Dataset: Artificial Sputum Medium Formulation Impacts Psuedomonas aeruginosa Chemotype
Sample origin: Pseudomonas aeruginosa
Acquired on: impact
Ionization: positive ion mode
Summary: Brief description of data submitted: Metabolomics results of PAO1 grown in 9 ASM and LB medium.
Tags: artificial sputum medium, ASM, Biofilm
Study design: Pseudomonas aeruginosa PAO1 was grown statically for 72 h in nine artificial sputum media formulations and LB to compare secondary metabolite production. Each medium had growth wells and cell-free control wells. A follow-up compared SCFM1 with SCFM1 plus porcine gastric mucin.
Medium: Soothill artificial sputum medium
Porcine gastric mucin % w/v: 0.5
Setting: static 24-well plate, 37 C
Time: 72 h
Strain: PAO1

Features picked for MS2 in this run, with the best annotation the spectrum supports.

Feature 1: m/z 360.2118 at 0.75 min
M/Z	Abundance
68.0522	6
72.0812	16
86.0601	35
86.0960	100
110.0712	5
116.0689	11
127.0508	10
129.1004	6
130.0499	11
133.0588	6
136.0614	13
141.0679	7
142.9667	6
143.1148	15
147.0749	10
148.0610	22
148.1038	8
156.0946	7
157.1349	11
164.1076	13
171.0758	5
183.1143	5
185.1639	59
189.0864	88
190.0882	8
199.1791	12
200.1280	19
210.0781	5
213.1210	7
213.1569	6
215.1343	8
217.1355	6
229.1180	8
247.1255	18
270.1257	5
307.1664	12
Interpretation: C16H30N3O6+; most likely C16H29N3O6 as [M+H]+. No structure assigned. Estimated probability 0.96.
Peaks: 72.0812 C4H10N+ | 86.0601 C4H8NO+ | 86.0960 C5H12N+ | 110.0712 C5H8N3+ | 127.0508 C5H7N2O2+ | 130.0499 C5H8NO3+ | 136.0614 C7H8N2O+• | 147.0749 C5H11N2O3+ | 148.0610 C5H10NO4+ | 164.1076 C10H14NO+ (loss of C6H16N2O5) | 171.0758 C7H11N2O3+ (loss of C9H19NO3) | 185.1639 C10H21N2O+ (loss of C6H9NO5) | 189.0864 C7H13N2O4+ (loss of C9H17NO2) | 199.1791 C11H23N2O+ (loss of C5H7NO5) | 200.1280 C10H18NO3+ (loss of C6H12N2O3) | 213.1210 C10H17N2O3+ (loss of C6H13NO3) | 229.1180 C10H17N2O4+ (loss of C6H13NO2) | 307.1664 C16H23N2O4+ (loss of 2 H2O + NH3)

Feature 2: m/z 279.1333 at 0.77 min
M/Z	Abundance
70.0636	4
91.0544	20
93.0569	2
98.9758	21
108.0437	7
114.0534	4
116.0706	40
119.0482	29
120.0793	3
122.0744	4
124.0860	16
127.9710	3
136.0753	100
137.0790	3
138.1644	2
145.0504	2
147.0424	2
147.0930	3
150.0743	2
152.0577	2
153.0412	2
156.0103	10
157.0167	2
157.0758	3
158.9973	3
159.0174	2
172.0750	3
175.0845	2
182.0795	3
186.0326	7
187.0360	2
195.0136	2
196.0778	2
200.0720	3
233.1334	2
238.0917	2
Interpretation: Formula C14H18N2O4, ion [M+H]+. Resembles tyrosyl-proline (NC(Cc1ccc(O)cc1)C(=O)N1CCCC1C(=O)O) but not peak for peak; possibly an isomer.
Peaks: 91.0544 C7H7+ (loss of C7H12N2O4) | 114.0534 C5H8NO2+ (loss of C9H11NO2) | 116.0706 C5H10NO2+ (loss of C9H9NO2) | 119.0482 C8H7O+ (loss of C6H12N2O3) | 136.0753 C8H10NO+ (loss of C6H9NO3) | 147.0424 C9H7O2+ (loss of C5H12N2O2)

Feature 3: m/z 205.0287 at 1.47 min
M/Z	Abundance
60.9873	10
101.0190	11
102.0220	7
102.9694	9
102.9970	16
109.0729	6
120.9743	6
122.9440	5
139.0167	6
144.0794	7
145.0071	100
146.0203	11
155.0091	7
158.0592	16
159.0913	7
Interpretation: No confident match or formula.

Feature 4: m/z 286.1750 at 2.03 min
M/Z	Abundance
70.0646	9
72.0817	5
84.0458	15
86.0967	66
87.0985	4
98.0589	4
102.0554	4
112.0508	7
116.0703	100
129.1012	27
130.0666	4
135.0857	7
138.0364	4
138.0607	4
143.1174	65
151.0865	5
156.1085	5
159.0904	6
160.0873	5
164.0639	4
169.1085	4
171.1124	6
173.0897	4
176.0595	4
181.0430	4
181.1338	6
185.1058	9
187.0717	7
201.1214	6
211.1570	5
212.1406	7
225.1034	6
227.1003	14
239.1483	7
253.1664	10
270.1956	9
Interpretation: C13H24N3O4+; most likely C13H23N3O4 as [M+H]+. No structure assigned. Estimated probability 0.97.
Peaks: 70.0646 C4H8N+ | 72.0817 C4H10N+ | 86.0967 C5H12N+ | 112.0508 C4H6N3O+ (loss of C9H18O3) | 116.0703 C5H10NO2+ (loss of C8H14N2O2) | 129.1012 C6H13N2O+ (loss of C7H11NO3) | 143.1174 C7H15N2O+ (loss of C6H9NO3) | 151.0865 C8H11N2O+ (loss of C5H13NO3) | 159.0904 C10H11N2+ (loss of C3H13NO4) | 171.1124 C8H15N2O2+ (loss of C5H9NO2) | 181.1338 C10H17N2O+ (loss of C3H7NO3) | 185.1058 C12H13N2+ (loss of CH11NO4) | 187.0717 C7H11N2O4+ (loss of C6H13N) | 201.1214 C9H17N2O3+ (loss of C4H7NO) | 227.1003 C10H15N2O4+ (loss of C3H9N)
Ranked candidates for C13H23N3O4 [M+H]+: CC(C)CC(N)C(=O)NCC(=O)N1CCCC1C(=O)O, p=7% | Ile-Gly-Pro, CCC(C)C(N)C(=O)NCC(=O)N1CCCC1C(=O)O, p=7% | Gly-Ile-Pro, CCC(C)C(NC(=O)CN)C(=O)N1CCCC1C(=O)O, p=5% | Gly-Leu-Pro, CC(C)CC(NC(=O)CN)C(=O)N1CCCC1C(=O)O, p=4% | other, p=77%

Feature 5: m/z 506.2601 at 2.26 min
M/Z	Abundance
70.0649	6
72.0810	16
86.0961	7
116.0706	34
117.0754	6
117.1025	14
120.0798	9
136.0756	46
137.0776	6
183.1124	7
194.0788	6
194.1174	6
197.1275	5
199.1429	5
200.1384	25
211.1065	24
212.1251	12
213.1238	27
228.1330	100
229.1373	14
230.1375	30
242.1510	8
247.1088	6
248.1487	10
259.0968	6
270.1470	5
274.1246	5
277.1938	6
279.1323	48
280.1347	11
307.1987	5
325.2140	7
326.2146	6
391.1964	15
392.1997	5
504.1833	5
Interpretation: C24H36N5O7+; most likely C24H35N5O7 as [M+H]+. No structure assigned. Estimated probability 0.94.
Peaks: 70.0649 C4H8N+ | 72.0810 C4H10N+ | 86.0961 C5H12N+ | 116.0706 C5H10NO2+ | 117.1025 C5H13N2O+ | 120.0798 C8H10N+ | 136.0756 C8H10NO+ | 183.1124 C9H15N2O2+ | 194.1174 C11H16NO2+ | 197.1275 C10H17N2O2+ | 199.1429 C10H19N2O2+ | 200.1384 C9H18N3O2+ | 211.1065 C10H15N2O3+ | 212.1251 C9H16N4O2+• | 213.1238 C10H17N2O3+ | 228.1330 C10H18N3O3+ | 270.1470 C17H20NO2+ | 277.1938 C21H25+ | 279.1323 C14H19N2O4+ | 391.1964 C19H27N4O5+ (loss of C5H9NO2)
Ranked candidates for C24H35N5O7 [M+H]+: CC(C)C(N)C(=O)NC(CCC(N)=O)C(=O)NC(Cc1ccc(O)cc1)C(=O)N1CCCC1C(=O)O (in silico), p=22% | other, p=78%
